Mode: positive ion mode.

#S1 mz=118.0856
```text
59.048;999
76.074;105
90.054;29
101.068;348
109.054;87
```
Composition C5H12NO2+; not identified further. (p = 0.95). Retention time: 114 s.
Peak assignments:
  59.048 C3H7O+

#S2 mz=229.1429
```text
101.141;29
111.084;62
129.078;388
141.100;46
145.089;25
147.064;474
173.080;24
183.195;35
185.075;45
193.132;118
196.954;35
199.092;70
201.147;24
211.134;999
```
Composition C12H21O4+; not identified further. (p = 0.94). Retention time: 504 s.
Peak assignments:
  211.134 C12H19O3+
  147.064 C6H11O4+

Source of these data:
Sample origin: Homo sapiens
Instrument: LTQ Orbitrap Velos (Thermo Scientific)
Preparation in this study: Plasma extraction, reverse phase LC-MS on LTQ Orbitrap Velos, positive electrospray ionization, two analytical batches with pooled QC injections.
Material: maternal plasma
Project: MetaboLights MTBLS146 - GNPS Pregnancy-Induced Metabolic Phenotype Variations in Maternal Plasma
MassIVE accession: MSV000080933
